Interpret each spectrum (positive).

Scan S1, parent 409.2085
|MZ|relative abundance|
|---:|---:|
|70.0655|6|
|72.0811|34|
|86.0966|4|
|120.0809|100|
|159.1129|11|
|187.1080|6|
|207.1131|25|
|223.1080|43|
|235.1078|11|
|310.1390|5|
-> Ion C19H29N4O6+, likely [M+H]+ of C19H28N4O6; structure open. Class: Polypeptides. Retention time: 2.3 min.
Candidates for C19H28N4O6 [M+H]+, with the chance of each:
  CC(C)C(N)C(=O)NC(CO)C(=O)NC(Cc1ccccc1)C(=O)NCC(=O)O (in silico), p=0.22
  not listed, p=0.78

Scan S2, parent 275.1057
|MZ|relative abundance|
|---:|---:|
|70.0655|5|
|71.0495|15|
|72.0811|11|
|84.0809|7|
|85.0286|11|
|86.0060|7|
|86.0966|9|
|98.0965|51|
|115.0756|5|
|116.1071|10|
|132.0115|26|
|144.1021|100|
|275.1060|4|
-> Tentative composition C11H19N2O4S+. Another ion of the same compound would help confirm this. Retention time: 0.5 min.

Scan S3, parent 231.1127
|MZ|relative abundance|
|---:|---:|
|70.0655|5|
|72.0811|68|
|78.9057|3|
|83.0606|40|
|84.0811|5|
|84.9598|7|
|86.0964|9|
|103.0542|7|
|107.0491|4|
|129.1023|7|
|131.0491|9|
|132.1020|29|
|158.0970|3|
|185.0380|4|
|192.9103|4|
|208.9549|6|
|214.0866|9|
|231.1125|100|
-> The ion is C13H15N2O2+. Retention time: 2.1 min.

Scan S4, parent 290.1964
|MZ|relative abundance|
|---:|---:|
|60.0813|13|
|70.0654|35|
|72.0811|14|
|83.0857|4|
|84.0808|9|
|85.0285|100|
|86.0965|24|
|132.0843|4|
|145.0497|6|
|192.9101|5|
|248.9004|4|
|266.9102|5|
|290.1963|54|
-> CAR 7:0;O, C14H27NO5, [M+H]+; acylcarnitine by its class-specific fragments. The places of the oxygens and of any double bond are not determined. Retention time: 2.1 min.

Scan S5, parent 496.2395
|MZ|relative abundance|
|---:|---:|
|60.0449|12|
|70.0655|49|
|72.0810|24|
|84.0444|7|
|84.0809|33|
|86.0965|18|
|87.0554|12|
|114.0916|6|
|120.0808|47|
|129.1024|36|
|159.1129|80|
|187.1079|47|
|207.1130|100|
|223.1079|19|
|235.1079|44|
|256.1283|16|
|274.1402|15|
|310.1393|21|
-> Ion C22H34N5O8+, likely [M+H]+ of C22H33N5O8; structure open. Class: Polypeptides. Retention time: 2.4 min.
Candidates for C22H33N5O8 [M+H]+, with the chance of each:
  CC(C)C(NC(=O)C(N)CO)C(=O)NC(CO)C(=O)NC(Cc1ccccc1)C(=O)NCC(=O)O (in silico), p=0.22
  not listed, p=0.78

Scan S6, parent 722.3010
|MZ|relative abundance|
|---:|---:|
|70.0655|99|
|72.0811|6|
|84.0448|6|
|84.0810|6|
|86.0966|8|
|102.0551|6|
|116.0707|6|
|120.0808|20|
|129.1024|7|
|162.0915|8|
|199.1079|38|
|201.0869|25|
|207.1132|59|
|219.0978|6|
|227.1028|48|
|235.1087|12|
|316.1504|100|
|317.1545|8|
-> Ion C31H44N7O13+, likely [M+H]+ of C31H43N7O13; structure open. Class: Polypeptides. Retention time: 2.5 min.
Candidates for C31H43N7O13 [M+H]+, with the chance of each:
  CC(NC(=O)C(CCC(=O)O)NC(=O)C1CCCN1C(=O)C(CC(=O)O)NC(=O)CNC(=O)C(Cc1ccccc1)NC(=O)C(N)CO)C(=O)O (in silico), p=0.17
  not listed, p=0.83

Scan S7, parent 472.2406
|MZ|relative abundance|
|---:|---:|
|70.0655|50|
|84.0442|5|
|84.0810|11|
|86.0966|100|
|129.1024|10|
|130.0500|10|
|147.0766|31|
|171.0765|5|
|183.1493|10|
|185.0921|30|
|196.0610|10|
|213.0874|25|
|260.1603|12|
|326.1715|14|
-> Ion C20H34N5O8+, likely [M+H]+ of C20H33N5O8; structure open. Retention time: 0.6 min.
Candidates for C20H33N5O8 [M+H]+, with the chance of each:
  CCC(C)C(NC(=O)C1CCCN1C(=O)C(N)CC(=O)O)C(=O)NC(CCC(N)=O)C(=O)O (in silico), p=0.11
  not listed, p=0.89

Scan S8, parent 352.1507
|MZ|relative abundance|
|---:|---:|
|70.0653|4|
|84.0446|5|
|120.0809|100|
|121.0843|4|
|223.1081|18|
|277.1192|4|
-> Ion C16H22N3O6+, likely [M+H]+ of C16H21N3O6; structure open. Class: Carboxylic acids and derivatives. Retention time: 1.1 min.
Candidates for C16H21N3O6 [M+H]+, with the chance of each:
  NC(CCC(=O)NC(Cc1ccccc1)C(=O)NCC(=O)O)C(=O)O (in silico), p=0.20
  Glu-Phe-Gly, NC(CCC(=O)O)C(=O)NC(Cc1ccccc1)C(=O)NCC(=O)O, p=0.04
  Gly-Phe-Glu, NCC(=O)NC(Cc1ccccc1)C(=O)NC(CCC(=O)O)C(=O)O, p=0.03
  not listed, p=0.73

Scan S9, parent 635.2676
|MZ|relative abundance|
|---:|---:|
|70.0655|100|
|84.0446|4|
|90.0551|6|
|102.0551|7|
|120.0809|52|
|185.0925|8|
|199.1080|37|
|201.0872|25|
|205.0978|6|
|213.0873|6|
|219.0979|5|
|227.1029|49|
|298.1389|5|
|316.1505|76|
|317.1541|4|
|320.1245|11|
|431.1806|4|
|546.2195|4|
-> Ion C28H39N6O11+, likely [M+H]+ of C28H38N6O11; structure open. Class: Polypeptides. Retention time: 2.3 min.
Candidates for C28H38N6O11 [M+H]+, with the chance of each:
  CC(NC(=O)C(CCC(=O)O)NC(=O)C1CCCN1C(=O)C(CC(=O)O)NC(=O)CNC(=O)C(N)Cc1ccccc1)C(=O)O (in silico), p=0.15
  not listed, p=0.85

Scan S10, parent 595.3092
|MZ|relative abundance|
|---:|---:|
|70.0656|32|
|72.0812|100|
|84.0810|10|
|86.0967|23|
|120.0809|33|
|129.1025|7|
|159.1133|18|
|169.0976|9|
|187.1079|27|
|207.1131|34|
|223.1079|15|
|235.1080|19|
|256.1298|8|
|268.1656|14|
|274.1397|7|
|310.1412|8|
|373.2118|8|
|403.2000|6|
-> Ion C27H43N6O9+, likely [M+H]+ of C27H42N6O9; structure open. Class: Polypeptides. Retention time: 2.8 min.

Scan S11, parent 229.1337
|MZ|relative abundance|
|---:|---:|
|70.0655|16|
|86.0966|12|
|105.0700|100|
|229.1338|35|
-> Tentative composition C14H17N2O+. Retention time: 1.4 min.

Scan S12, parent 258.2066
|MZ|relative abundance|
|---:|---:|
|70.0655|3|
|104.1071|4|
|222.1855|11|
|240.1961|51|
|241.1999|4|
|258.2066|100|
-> Ion C14H28NO3+, likely [M+H]+ of C14H27NO3; structure open. Retention time: 2.6 min.
Candidates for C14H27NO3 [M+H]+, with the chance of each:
  CC1NC(CCCCCCCC(=O)O)CCC1O, p=0.21
  not listed, p=0.79
